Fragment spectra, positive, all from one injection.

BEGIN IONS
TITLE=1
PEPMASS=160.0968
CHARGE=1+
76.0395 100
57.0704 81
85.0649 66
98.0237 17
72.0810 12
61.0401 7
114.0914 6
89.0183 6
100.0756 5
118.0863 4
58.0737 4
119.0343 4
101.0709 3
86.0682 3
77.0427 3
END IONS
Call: The ion is C7H14NO3+. Likely class: Carboxylic acids and derivatives. Retention 1.0 min.
Peaks: 118.0863: C5H12NO2+; 114.0914: C6H12NO+; 100.0756: C5H10NO+; 98.0237: C4H4NO2+; 85.0649: C5H9O+; 76.0395: C2H6NO2+; 72.0810: C4H10N+; 57.0704: C4H9+

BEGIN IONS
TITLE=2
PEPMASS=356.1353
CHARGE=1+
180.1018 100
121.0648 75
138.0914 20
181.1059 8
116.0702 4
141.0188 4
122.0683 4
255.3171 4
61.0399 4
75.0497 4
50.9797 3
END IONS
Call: C16H22NO8+; most likely C16H21NO8 as [M+H]+. No structure assigned. Likely class: Organooxygen compounds. Retention 0.7 min.
Peaks: 180.1018: C10H14NO2+; 141.0188: C6H5O4+; 138.0914: C8H12NO+; 121.0648: C8H9O+; 116.0702: C5H10NO2+
Structure candidates for C16H21NO8 [M+H]+, most likely first: CC(=O)NCCc1ccc(OC2OC(C(=O)O)C(O)C(O)C2O)cc1 (in silico), p=0.21; other, p=0.79

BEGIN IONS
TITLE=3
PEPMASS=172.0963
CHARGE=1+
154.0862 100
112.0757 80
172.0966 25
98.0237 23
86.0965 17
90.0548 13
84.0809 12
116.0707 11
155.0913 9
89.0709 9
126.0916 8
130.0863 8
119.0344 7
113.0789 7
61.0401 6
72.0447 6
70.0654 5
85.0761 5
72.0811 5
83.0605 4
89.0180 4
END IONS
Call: C8H14NO3+; most likely C8H13NO3 as [M+H]+. No structure assigned. Retention 0.9 min.
Peaks: 172.0966: C8H14NO3+ precursor; 154.0862: C8H12NO2+; 130.0863: C6H12NO2+; 126.0916: C7H12NO+; 116.0707: C5H10NO2+; 112.0757: C6H10NO+; 98.0237: C4H4NO2+; 90.0548: C3H8NO2+; 86.0965: C5H12N+; 84.0809: C5H10N+; 72.0811: C4H10N+; 72.0447: C3H6NO+; 70.0654: C4H8N+

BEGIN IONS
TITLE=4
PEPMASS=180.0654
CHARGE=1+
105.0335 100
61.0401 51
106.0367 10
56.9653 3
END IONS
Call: The ion is C9H10NO3+. Likely class: Benzene and substituted derivatives. Retention 0.2 min.
Peaks: 105.0335: C7H5O+

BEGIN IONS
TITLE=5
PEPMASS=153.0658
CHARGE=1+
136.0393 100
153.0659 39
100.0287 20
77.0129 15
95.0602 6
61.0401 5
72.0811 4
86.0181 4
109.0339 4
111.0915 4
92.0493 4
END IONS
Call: C7H9N2O2+; most likely C7H8N2O2 as [M+H]+. No structure assigned. Retention 0.8 min.
Peaks: 153.0659: C7H9N2O2+ precursor; 136.0393: C7H6NO2+; 95.0602: C5H7N2+; 77.0129: C4HN2+
Structure candidates for C7H8N2O2 [M+H]+, most likely first: N1-Methyl-4-pyridone-3-carboxamide, Cn1ccc(=O)c(C(N)=O)c1, p=0.39; other, p=0.61

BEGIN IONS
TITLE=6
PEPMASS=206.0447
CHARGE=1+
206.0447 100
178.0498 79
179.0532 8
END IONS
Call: C10H8NO4+; most likely C10H7NO4 as [M+H]+. No structure assigned. Likely class: Quinolines and derivatives. Retention 1.3 min.
Peaks: 206.0447: C10H8NO4+ precursor; 178.0498: C9H8NO3+
Structure candidates for C10H7NO4 [M+H]+, most likely first: xanthurenic acid, O=C(O)c1cc(O)c2cccc(O)c2n1, p=0.36; 6-hydroxykynurenic acid, O=C(O)c1cc(=O)c2cc(O)ccc2[nH]1, p=0.05; (8-hydroxy-4-oxo-1H-quinolin-2-yl) formate, O=COc1cc(=O)c2cccc(O)c2[nH]1, p=0.04; other, p=0.55

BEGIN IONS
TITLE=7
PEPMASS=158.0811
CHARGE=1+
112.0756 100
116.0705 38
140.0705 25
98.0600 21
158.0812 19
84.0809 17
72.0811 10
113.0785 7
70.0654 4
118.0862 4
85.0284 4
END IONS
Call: C7H12NO3+; most likely C7H11NO3 as [M+H]+. No structure assigned. Retention 0.7 min.
Peaks: 158.0812: C7H12NO3+ precursor; 140.0705: C7H10NO2+; 116.0705: C5H10NO2+; 112.0756: C6H10NO+; 98.0600: C5H8NO+; 84.0809: C5H10N+; 72.0811: C4H10N+; 70.0654: C4H8N+

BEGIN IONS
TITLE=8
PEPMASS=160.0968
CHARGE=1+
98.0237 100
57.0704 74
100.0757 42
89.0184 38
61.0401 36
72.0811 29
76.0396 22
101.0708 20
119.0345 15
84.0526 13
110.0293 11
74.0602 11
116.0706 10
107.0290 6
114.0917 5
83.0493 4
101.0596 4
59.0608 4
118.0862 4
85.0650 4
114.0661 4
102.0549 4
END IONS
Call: C7H14NO3+; most likely C7H13NO3 as [M+H]+. No structure assigned. Likely class: Carboxylic acids and derivatives. Retention 0.8 min.
Peaks: 116.0706: C5H10NO2+; 114.0917: C6H12NO+; 101.0596: C5H9O2+; 100.0757: C5H10NO+; 98.0237: C4H4NO2+; 83.0493: C5H7O+; 76.0396: C2H6NO2+; 74.0602: C3H8NO+; 72.0811: C4H10N+; 57.0704: C4H9+

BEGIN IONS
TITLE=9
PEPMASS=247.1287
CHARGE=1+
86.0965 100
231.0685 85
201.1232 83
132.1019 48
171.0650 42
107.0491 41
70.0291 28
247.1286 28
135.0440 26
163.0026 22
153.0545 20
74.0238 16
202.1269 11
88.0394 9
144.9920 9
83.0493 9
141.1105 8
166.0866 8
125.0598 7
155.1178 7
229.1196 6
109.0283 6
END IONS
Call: C10H19N2O5+; most likely C10H18N2O5 as [M+H]+. No structure assigned. Retention 0.8 min.
Peaks: 247.1286: C10H19N2O5+ precursor; 201.1232: C9H17N2O3+; 171.0650: C8H11O4+; 166.0866: C9H12NO2+; 155.1178: C8H15N2O+; 153.0545: C8H9O3+; 135.0440: C8H7O2+; 132.1019: C6H14NO2+; 125.0598: C7H9O2+; 109.0283: C6H5O2+; 107.0491: C7H7O+; 88.0394: C3H6NO2+; 86.0965: C5H12N+; 83.0493: C5H7O+; 74.0238: C2H4NO2+; 70.0291: C3H4NO+

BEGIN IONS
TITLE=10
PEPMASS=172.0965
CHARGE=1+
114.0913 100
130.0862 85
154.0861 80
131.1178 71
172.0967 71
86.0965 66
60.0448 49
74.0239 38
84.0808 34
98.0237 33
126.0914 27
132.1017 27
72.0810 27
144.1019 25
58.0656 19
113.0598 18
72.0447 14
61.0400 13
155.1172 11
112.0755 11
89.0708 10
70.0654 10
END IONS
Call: The ion is C8H14NO3+. Retention 0.5 min.
Peaks: 172.0967: C8H14NO3+ precursor; 154.0861: C8H12NO2+; 144.1019: C7H14NO2+; 130.0862: C6H12NO2+; 126.0914: C7H12NO+; 114.0913: C6H12NO+; 113.0598: C6H9O2+; 112.0755: C6H10NO+; 98.0237: C4H4NO2+; 86.0965: C5H12N+; 84.0808: C5H10N+; 74.0239: C2H4NO2+; 72.0810: C4H10N+; 72.0447: C3H6NO+; 70.0654: C4H8N+; 60.0448: C2H6NO+; 58.0656: C3H8N+

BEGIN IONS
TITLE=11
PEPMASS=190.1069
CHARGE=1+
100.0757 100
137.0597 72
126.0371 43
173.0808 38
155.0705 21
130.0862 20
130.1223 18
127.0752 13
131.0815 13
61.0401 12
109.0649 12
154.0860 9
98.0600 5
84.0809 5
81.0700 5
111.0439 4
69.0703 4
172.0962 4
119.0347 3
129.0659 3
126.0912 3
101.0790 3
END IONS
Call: The ion is C8H16NO4+. Retention 0.6 min.
Peaks: 173.0808: C8H13O4+; 155.0705: C8H11O3+; 154.0860: C8H12NO2+; 137.0597: C8H9O2+; 130.0862: C6H12NO2+; 127.0752: C7H11O2+; 111.0439: C6H7O2+; 109.0649: C7H9O+; 100.0757: C5H10NO+; 98.0600: C5H8NO+; 84.0809: C5H10N+; 81.0700: C6H9+

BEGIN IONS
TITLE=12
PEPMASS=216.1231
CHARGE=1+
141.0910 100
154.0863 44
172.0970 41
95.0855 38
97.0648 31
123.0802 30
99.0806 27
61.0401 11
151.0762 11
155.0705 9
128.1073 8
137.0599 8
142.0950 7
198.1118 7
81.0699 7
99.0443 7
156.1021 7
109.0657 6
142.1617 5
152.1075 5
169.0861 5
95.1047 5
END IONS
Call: The ion is C10H18NO4+. Likely class: Carboxylic acids and derivatives. Retention 1.2 min.
Peaks: 198.1118: C10H16NO3+; 172.0970: C8H14NO3+; 169.0861: C9H13O3+; 156.1021: C8H14NO2+; 155.0705: C8H11O3+; 154.0863: C8H12NO2+; 152.1075: C9H14NO+; 151.0762: C9H11O2+; 141.0910: C8H13O2+; 137.0599: C8H9O2+; 128.1073: C7H14NO+; 123.0802: C8H11O+; 109.0657: C7H9O+; 99.0806: C6H11O+; 99.0443: C5H7O2+; 97.0648: C6H9O+; 95.0855: C7H11+; 81.0699: C6H9+

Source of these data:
Organism: Rattus norvegicus
Acquired on: Q Exactive
Preparation in this study: Thermo Q Exactive, C18 reversed-phase UHPLC, positive polarity LC-MS/MS, 5 uL injection.
Sample metadata: method: C18 RP-UHPLC, Q Exactive, positive mode; material: urine
